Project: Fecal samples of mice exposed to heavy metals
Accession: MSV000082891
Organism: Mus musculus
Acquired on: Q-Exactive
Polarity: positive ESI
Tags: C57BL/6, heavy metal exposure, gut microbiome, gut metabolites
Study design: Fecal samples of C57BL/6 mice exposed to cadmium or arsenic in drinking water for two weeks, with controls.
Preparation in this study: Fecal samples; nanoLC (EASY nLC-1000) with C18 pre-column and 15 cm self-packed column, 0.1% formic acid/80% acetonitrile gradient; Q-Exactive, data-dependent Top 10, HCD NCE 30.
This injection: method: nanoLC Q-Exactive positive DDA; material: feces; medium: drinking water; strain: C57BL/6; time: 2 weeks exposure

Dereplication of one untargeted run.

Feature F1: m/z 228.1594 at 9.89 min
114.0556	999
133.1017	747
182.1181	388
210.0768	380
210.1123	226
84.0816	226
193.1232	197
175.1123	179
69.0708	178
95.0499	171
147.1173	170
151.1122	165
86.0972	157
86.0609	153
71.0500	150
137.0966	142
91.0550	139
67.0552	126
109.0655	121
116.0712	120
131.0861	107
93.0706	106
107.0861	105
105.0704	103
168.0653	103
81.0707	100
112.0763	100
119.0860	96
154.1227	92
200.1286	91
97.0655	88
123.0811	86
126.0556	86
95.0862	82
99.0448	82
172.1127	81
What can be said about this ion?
Composition C12H22NO3+; not identified further. (p = 0.96).
Assigned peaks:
- 67.0552 C5H7+
- 69.0708 C5H9+
- 71.0500 C4H7O+
- 81.0707 C6H9+
- 91.0550 C7H7+
- 93.0706 C7H9+
- 95.0499 C6H7O+
- 95.0862 C7H11+
- 97.0655 C6H9O+
- 99.0448 C5H7O2+
- 105.0704 C8H9+
- 107.0861 C8H11+
- 109.0655 C7H9O+
- 119.0860 C9H11+
- 123.0811 C8H11O+
- 131.0861 C10H11+ (loss of C2H11NO3)
- 133.1017 C10H13+ (loss of C2H9NO3)
- 137.0966 C9H13O+ (loss of C3H9NO2)
- 147.1173 C11H15+ (loss of CH7NO3)
- 151.1122 C10H15O+ (loss of C2H7NO2)
- 154.1227 C9H16NO+ (loss of C3H6O2)
- 175.1123 C12H15O+ (loss of 2 H2O + NH3)
- 182.1181 C10H16NO2+ (loss of C2H6O)
- 193.1232 C12H17O2+ (loss of H2O + NH3)
- 200.1286 C10H18NO3+ (loss of C2H4)

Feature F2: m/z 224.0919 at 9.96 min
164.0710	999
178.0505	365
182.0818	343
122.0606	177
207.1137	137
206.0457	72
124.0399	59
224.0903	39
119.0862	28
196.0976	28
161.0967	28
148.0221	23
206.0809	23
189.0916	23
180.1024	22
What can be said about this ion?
Ion C11H14NO4+, likely [M+H]+ of C11H13NO4; structure open. Class: Phenylpropanoic acids. (p = 0.93).
Assigned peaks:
- 122.0606 C7H8NO+
- 124.0399 C6H6NO2+
- 164.0710 C9H10NO2+ (loss of C2H4O2)
- 178.0505 C9H8NO3+ (loss of C2H6O)
- 182.0818 C9H12NO3+ (loss of C2H2O)
- 224.0903 precursor
Structure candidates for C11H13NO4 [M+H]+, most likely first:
- 3-(3-acetamido-4-hydroxyphenyl)propanoic acid, CC(=O)Nc1cc(CCC(=O)O)ccc1O (0.25)
- not listed (0.75)

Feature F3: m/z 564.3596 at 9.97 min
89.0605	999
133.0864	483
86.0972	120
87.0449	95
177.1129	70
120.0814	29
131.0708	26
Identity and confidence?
Composition C24H54NO13+; not identified further. (p = 1.00).
Assigned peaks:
- 87.0449 C4H7O2+
- 89.0605 C4H9O2+
- 133.0864 C6H13O3+
- 177.1129 C8H17O4+

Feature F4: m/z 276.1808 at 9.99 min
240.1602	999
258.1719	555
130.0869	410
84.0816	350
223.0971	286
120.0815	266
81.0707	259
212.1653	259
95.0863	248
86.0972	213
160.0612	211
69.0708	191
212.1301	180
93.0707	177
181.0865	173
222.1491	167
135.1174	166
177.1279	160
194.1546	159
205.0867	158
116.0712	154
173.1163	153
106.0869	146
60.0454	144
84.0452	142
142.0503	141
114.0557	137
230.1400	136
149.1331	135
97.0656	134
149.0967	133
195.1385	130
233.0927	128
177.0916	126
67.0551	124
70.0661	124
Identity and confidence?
Ion C13H26NO5+, likely [M+H]+ of C13H25NO5; structure open. (p = 0.79).
Assigned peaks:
- 60.0454 C2H6NO+
- 67.0551 C5H7+
- 69.0708 C5H9+
- 70.0661 C4H8N+
- 81.0707 C6H9+
- 84.0452 C4H6NO+
- 84.0816 C5H10N+
- 86.0972 C5H12N+
- 93.0707 C7H9+
- 95.0863 C7H11+
- 97.0656 C6H9O+
- 106.0869 C4H12NO2+
- 114.0557 C5H8NO2+
- 116.0712 C5H10NO2+
- 120.0815 C8H10N+
- 130.0869 C6H12NO2+
- 135.1174 C10H15+
- 142.0503 C6H8NO3+
- 149.0967 C10H13O+
- 149.1331 C11H17+
- 160.0612 C6H10NO4+
- 177.0916 C11H13O2+ (loss of C2H13NO3)
- 177.1279 C12H17O+ (loss of CH9NO4)
- 181.0865 C10H13O3+ (loss of C3H13NO2)
- 194.1546 C12H20NO+ (loss of CH6O4)
- 195.1385 C12H19O2+ (loss of CH7NO3)
- 212.1301 C11H18NO3+ (loss of C2H8O2)
- 212.1653 C12H22NO2+ (loss of CH2O2 + H2O)
- 222.1491 C13H20NO2+ (loss of 3 H2O)
- 230.1400 C11H20NO4+ (loss of C2H6O)
- 240.1602 C13H22NO3+ (loss of 2 H2O)
- 258.1719 C13H24NO4+ (loss of H2O)

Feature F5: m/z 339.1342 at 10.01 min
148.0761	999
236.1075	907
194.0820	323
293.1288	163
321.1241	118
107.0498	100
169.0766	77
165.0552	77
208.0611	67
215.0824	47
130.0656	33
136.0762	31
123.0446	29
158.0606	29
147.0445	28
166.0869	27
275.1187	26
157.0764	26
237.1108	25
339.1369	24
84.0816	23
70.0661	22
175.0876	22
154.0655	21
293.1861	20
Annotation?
Ion C19H19N2O4+, likely [M+H]+ of C19H18N2O4; structure open. Class: Carboxylic acids and derivatives. (p = 0.87).
Assigned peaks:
- 107.0498 C7H7O+
- 148.0761 C9H10NO+
- 165.0552 C9H9O3+
- 169.0766 C11H9N2+
- 194.0820 C10H12NO3+
- 208.0611 C10H10NO4+
- 215.0824 C12H11N2O2+
- 236.1075 C16H14NO+
- 293.1288 C18H17N2O2+ (loss of CH2O2)
- 321.1241 C19H17N2O3+ (loss of H2O)
- 339.1369 precursor
Structure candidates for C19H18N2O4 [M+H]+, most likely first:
- O=C(CNC(Cc1ccc(O)cc1)C(=O)O)c1c[nH]c2ccccc12 (in silico) (0.11)
- not listed (0.89)

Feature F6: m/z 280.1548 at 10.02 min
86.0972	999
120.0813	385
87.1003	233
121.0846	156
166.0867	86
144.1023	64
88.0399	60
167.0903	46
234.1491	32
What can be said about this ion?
Composition C15H22NO4+; not identified further. Class: Carboxylic acids and derivatives. (p = 1.00).
Assigned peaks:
- 86.0972 C5H12N+
- 88.0399 C3H6NO2+
- 120.0813 C8H10N+
- 144.1023 C7H14NO2+
- 166.0867 C9H12NO2+

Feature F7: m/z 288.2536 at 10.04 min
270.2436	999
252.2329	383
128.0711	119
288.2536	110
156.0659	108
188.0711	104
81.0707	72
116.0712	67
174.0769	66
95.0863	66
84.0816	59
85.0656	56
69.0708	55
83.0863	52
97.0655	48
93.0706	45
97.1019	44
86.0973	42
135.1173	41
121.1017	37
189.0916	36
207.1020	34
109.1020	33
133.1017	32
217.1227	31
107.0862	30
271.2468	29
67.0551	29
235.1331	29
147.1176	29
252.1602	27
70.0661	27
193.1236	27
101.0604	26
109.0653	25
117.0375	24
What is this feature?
Best ion formula, uncertain: C16H34NO3+. (p = 0.82).
Assigned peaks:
- 69.0708 C5H9+
- 81.0707 C6H9+
- 83.0863 C6H11+
- 84.0816 C5H10N+
- 85.0656 C5H9O+
- 86.0973 C5H12N+
- 93.0706 C7H9+
- 95.0863 C7H11+
- 97.0655 C6H9O+
- 97.1019 C7H13+
- 116.0712 C5H10NO2+
- 128.0711 C6H10NO2+
- 135.1173 C10H15+
- 252.2329 C16H30NO+ (loss of 2 H2O)
- 270.2436 C16H32NO2+ (loss of H2O)
- 288.2536 precursor

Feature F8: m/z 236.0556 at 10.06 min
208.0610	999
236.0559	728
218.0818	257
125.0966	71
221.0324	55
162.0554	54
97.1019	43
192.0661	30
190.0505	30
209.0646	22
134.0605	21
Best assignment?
Ion C11H10NO5+, likely [M+H]+ of C11H9NO5; structure open. (p = 0.99).
Assigned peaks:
- 162.0554 C9H8NO2+ (loss of C2H2O3)
- 208.0610 C10H10NO4+ (loss of CO)
- 236.0559 precursor

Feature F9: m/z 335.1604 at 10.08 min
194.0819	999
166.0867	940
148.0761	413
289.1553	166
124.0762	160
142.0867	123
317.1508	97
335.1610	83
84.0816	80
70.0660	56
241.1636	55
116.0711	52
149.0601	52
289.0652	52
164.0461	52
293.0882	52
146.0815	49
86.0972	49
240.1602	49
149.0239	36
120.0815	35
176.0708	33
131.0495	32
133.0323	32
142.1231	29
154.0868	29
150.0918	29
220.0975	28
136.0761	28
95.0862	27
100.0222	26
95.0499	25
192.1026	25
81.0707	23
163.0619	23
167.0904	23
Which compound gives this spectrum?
Ion C17H23N2O5+, likely [M+H]+ of C17H22N2O5; structure open. (p = 0.74).
Assigned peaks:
- 70.0660 C4H8N+
- 84.0816 C5H10N+
- 86.0972 C5H12N+
- 116.0711 C5H10NO2+
- 124.0762 C7H10NO+
- 142.0867 C7H12NO2+
- 146.0815 C6H12NO3+
- 148.0761 C9H10NO+
- 149.0601 C9H9O2+
- 166.0867 C9H12NO2+
- 194.0819 C10H12NO3+
- 289.1553 C16H21N2O3+ (loss of CH2O2)
- 317.1508 C17H21N2O4+ (loss of H2O)
- 335.1610 precursor

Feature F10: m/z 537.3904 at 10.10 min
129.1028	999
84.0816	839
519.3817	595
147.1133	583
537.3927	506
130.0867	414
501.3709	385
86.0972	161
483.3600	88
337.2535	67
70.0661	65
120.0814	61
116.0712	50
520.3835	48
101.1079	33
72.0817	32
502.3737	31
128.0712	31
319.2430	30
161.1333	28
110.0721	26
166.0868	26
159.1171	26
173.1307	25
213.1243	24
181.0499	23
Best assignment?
Ion C30H53N2O6+, likely [M+H]+ of C30H52N2O6; structure open. Class: Steroids and steroid derivatives. (p = 0.96).
Assigned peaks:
- 70.0661 C4H8N+
- 84.0816 C5H10N+
- 86.0972 C5H12N+
- 116.0712 C5H10NO2+
- 120.0814 C8H10N+
- 129.1028 C6H13N2O+
- 130.0867 C6H12NO2+
- 147.1133 C6H15N2O2+
- 483.3600 C30H47N2O3+ (loss of 3 H2O)
- 501.3709 C30H49N2O4+ (loss of 2 H2O)
- 519.3817 C30H51N2O5+ (loss of H2O)
- 537.3927 precursor
Structure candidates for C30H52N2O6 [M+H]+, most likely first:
- Lys-bMCA, CC(CCC(=O)NC(CCCCN)C(=O)O)C1CCC2C3C(O)C(O)C4CC(O)CCC4(C)C3CCC12C (in silico) (0.07)
- Lys-CA, CC(CCC(=O)NC(CCCCN)C(=O)O)C1CCC2C3C(O)CC4CC(O)CCC4(C)C3CC(O)C12C (0.05)
- not listed (0.88)

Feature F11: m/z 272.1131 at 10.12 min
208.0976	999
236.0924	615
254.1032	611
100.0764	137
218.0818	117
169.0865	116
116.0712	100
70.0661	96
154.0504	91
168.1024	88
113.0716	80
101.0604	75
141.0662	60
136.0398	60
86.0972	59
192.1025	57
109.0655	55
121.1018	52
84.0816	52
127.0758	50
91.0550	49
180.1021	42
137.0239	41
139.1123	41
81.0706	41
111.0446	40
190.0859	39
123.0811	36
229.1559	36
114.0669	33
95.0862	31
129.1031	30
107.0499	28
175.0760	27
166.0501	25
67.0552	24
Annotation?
Ion C12H18NO6+, likely [M+H]+ of C12H17NO6; structure open. (p = 0.95).
Assigned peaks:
- 70.0661 C4H8N+
- 81.0706 C6H9+
- 84.0816 C5H10N+
- 86.0972 C5H12N+
- 91.0550 C7H7+
- 100.0764 C5H10NO+
- 101.0604 C5H9O2+
- 109.0655 C7H9O+
- 116.0712 C5H10NO2+
- 121.1018 C9H13+
- 127.0758 C7H11O2+
- 136.0398 C7H6NO2+
- 137.0239 C7H5O3+
- 139.1123 C9H15O+
- 154.0504 C7H8NO3+
- 168.1024 C9H14NO2+
- 169.0865 C9H13O3+
- 180.1021 C10H14NO2+ (loss of C2H4O4)
- 192.1025 C11H14NO2+ (loss of CH4O4)
- 208.0976 C11H14NO3+ (loss of CH2O2 + H2O)
- 218.0818 C12H12NO3+ (loss of 3 H2O)
- 236.0924 C12H14NO4+ (loss of 2 H2O)
- 254.1032 C12H16NO5+ (loss of H2O)

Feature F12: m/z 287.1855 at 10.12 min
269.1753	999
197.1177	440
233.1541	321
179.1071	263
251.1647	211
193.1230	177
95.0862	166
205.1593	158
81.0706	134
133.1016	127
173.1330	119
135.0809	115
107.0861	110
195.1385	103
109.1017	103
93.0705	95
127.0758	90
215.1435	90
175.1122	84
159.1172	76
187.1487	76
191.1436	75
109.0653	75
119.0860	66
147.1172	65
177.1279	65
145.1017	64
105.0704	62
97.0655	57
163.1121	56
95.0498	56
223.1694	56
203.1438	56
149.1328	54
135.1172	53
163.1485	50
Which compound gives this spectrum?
Ion C15H27O5+, likely [M+H]+ of C15H26O5; structure open. (p = 0.93).
Assigned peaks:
- 81.0706 C6H9+
- 93.0705 C7H9+
- 95.0498 C6H7O+
- 95.0862 C7H11+
- 97.0655 C6H9O+
- 105.0704 C8H9+
- 107.0861 C8H11+
- 109.0653 C7H9O+
- 109.1017 C8H13+
- 119.0860 C9H11+
- 127.0758 C7H11O2+
- 133.1016 C10H13+
- 135.0809 C9H11O+
- 135.1172 C10H15+
- 145.1017 C11H13+
- 147.1172 C11H15+
- 149.1328 C11H17+
- 159.1172 C12H15+
- 163.1485 C12H19+
- 173.1330 C13H17+
- 175.1122 C12H15O+
- 177.1279 C12H17O+
- 187.1487 C14H19+
- 191.1436 C13H19O+ (loss of C2H8O4)
- 193.1230 C12H17O2+ (loss of C3H10O3)
- 195.1385 C12H19O2+ (loss of C3H8O3)
- 197.1177 C11H17O3+ (loss of C4H10O2)
- 203.1438 C14H19O+ (loss of CH8O4)
- 205.1593 C14H21O+ (loss of CH6O4)
- 215.1435 C15H19O+ (loss of H8O4)
- 223.1694 C14H23O2+ (loss of CH2O2 + H2O)
- 233.1541 C15H21O2+ (loss of 3 H2O)
- 251.1647 C15H23O3+ (loss of 2 H2O)
- 269.1753 C15H25O4+ (loss of H2O)

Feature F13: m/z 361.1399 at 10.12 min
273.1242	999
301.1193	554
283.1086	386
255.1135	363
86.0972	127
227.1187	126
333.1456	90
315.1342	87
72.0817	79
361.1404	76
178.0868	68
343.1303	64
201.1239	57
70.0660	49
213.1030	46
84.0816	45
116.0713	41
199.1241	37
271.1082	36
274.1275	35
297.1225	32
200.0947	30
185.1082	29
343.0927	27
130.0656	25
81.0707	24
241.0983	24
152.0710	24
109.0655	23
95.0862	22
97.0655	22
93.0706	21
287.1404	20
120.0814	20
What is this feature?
Ion C18H21N2O6+, likely [M+H]+ of C18H20N2O6; structure open. (p = 0.94).
Assigned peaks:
- 70.0660 C4H8N+
- 72.0817 C4H10N+
- 84.0816 C5H10N+
- 86.0972 C5H12N+
- 116.0713 C5H10NO2+
- 178.0868 C10H12NO2+
- 213.1030 C13H13N2O+
- 227.1187 C14H15N2O+
- 255.1135 C15H15N2O2+
- 273.1242 C15H17N2O3+ (loss of C3H4O3)
- 283.1086 C16H15N2O3+ (loss of C2H6O3)
- 301.1193 C16H17N2O4+ (loss of C2H4O2)
- 315.1342 C17H19N2O4+ (loss of CH2O2)
- 333.1456 C17H21N2O5+ (loss of CO)
- 343.1303 C18H19N2O5+ (loss of H2O)
- 361.1404 precursor
Structure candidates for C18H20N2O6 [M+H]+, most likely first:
- CC1=C(CCC(=O)O)C(=Cc2[nH]c(C=O)c(C)c2CCC(=O)O)NC1=O (in silico) (0.09)
- Cc1c(-c2[nH]c(C=O)c(CCC(=O)O)c2C)[nH]c(C=O)c1CCC(=O)O (in silico) (0.03)
- Cc1c(C=O)[nH]c(-c2[nH]c(C=O)c(C)c2CCC(=O)O)c1CCC(=O)O (in silico) (0.03)
- not listed (0.85)

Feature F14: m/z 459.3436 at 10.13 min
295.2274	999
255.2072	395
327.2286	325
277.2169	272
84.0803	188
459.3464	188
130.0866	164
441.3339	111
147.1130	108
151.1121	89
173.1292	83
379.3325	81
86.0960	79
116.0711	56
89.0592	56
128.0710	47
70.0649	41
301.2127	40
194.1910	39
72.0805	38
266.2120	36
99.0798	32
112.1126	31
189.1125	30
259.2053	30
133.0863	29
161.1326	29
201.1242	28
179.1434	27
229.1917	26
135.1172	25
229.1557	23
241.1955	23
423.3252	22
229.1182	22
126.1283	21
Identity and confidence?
Ion C24H47N2O6+, likely [M+H]+ of C24H46N2O6; structure open. (p = 0.75).
Assigned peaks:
- 70.0649 C4H8N+
- 84.0803 C5H10N+
- 86.0960 C5H12N+
- 116.0711 C5H10NO2+
- 128.0710 C6H10NO2+
- 130.0866 C6H12NO2+
- 147.1130 C6H15N2O2+
- 151.1121 C10H15O+
- 173.1292 C8H17N2O2+
- 255.2072 C14H27N2O2+
- 295.2274 C18H31O3+
- 301.2127 C15H29N2O4+
- 327.2286 C17H31N2O4+
- 379.3325 C23H43N2O2+ (loss of CH4O4)
- 441.3339 C24H45N2O5+ (loss of H2O)
- 459.3464 precursor

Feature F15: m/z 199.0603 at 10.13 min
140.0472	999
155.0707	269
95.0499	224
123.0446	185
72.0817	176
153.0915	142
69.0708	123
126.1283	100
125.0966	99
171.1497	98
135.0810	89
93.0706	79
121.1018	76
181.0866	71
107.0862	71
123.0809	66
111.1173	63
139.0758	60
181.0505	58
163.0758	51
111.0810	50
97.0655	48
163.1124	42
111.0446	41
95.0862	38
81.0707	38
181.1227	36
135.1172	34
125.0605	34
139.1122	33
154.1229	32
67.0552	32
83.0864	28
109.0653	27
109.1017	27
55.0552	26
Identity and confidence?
Ion C9H11O5+, likely [M+H]+ of C9H10O5; structure open. Class: Benzene and substituted derivatives. (p = 0.97).
Assigned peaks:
- 69.0708 C5H9+
- 93.0706 C7H9+
- 95.0499 C6H7O+
- 97.0655 C6H9O+
- 111.0446 C6H7O2+ (loss of C3H4O3)
- 111.0810 C7H11O+ (loss of C2O4)
- 123.0446 C7H7O2+ (loss of C2H4O3)
- 140.0472 C7H8O3+•
- 155.0707 C8H11O3+ (loss of CO2)
- 181.0505 C9H9O4+ (loss of H2O)
Structure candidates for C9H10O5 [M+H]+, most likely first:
- Syringic acid, COc1cc(C(=O)O)cc(OC)c1O (0.30)
- 3-Hydroxy-4,5-dimethoxybenzoic acid, COc1cc(C(=O)O)cc(O)c1OC (0.17)
- not listed (0.53)

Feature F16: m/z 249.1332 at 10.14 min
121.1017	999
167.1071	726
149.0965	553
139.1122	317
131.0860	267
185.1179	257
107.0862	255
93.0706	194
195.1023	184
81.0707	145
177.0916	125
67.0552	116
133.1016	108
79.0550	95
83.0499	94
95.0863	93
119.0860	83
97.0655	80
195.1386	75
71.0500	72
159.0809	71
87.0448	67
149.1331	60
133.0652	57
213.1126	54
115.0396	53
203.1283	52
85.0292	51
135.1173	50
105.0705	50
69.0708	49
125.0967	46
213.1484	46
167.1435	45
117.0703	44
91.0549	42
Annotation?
Ion C11H21O6+, likely [M+H]+ of C11H20O6; structure open. (p = 0.81).
Assigned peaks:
- 67.0552 C5H7+
- 69.0708 C5H9+
- 71.0500 C4H7O+
- 79.0550 C6H7+
- 81.0707 C6H9+
- 83.0499 C5H7O+
- 85.0292 C4H5O2+
- 87.0448 C4H7O2+
- 91.0549 C7H7+
- 93.0706 C7H9+
- 95.0863 C7H11+
- 97.0655 C6H9O+
- 105.0705 C8H9+
- 107.0862 C8H11+
- 115.0396 C5H7O3+
- 117.0703 C9H9+
- 119.0860 C9H11+
- 121.1017 C9H13+
- 125.0967 C8H13O+
- 131.0860 C10H11+
- 133.0652 C9H9O+
- 133.1016 C10H13+
- 135.1173 C10H15+
- 139.1122 C9H15O+
- 149.0965 C10H13O+
- 159.0809 C11H11O+ (loss of H10O5)
- 167.1071 C10H15O2+ (loss of CH6O4)
- 177.0916 C11H13O2+ (loss of H8O4)
- 185.1179 C10H17O3+ (loss of CH2O2 + H2O)
- 195.1023 C11H15O3+ (loss of 3 H2O)
- 203.1283 C10H19O4+ (loss of CH2O2)
- 213.1126 C11H17O4+ (loss of 2 H2O)
Structure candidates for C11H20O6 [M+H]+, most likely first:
- 2,3-dihydroxyundecanedioic acid, O=C(O)CCCCCCCC(O)C(O)C(=O)O (0.42)
- not listed (0.58)

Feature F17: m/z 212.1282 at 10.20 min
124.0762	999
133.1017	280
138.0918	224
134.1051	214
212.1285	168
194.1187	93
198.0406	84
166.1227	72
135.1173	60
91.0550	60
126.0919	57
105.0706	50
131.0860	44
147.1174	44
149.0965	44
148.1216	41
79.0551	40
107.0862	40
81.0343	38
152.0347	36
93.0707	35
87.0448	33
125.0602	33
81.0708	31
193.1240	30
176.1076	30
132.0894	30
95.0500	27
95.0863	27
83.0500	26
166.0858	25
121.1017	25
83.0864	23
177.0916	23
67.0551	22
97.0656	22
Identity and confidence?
Best ion formula, uncertain: C11H18NO3+. (p = 0.80).
Assigned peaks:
- 91.0550 C7H7+
- 105.0706 C8H9+
- 124.0762 C7H10NO+ (loss of C4H8O2)
- 126.0919 C7H12NO+ (loss of C4H6O2)
- 131.0860 C10H11+ (loss of CH7NO3)
- 133.1017 C10H13+ (loss of CH5NO3)
- 135.1173 C10H15+ (loss of CH3NO3)
- 138.0918 C8H12NO+ (loss of C3H6O2)
- 149.0965 C10H13O+ (loss of CH5NO2)
- 166.1227 C10H16NO+ (loss of CH2O2)
- 194.1187 C11H16NO2+ (loss of H2O)
- 212.1285 precursor

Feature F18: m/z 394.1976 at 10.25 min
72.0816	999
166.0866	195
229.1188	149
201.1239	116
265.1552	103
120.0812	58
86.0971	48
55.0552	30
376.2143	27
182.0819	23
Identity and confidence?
Ion C19H28N3O6+, likely [M+H]+ of C19H27N3O6; structure open. (p = 0.98).
Assigned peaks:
- 72.0816 C4H10N+
- 86.0971 C5H12N+
- 120.0812 C8H10N+
- 166.0866 C9H12NO2+
- 201.1239 C9H17N2O3+
- 229.1188 C10H17N2O4+
- 265.1552 C14H21N2O3+
Structure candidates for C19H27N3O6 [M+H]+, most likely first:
- Glu-Val-Phe, CC(C)C(NC(=O)C(N)CCC(=O)O)C(=O)NC(Cc1ccccc1)C(=O)O (0.15)
- Val-Glu-Phe, CC(C)C(N)C(=O)NC(CCC(=O)O)C(=O)NC(Cc1ccccc1)C(=O)O (0.07)
- CC(C)C(NC(=O)CCC(N)C(=O)O)C(=O)NC(Cc1ccccc1)C(=O)O (in silico) (0.07)
- not listed (0.71)
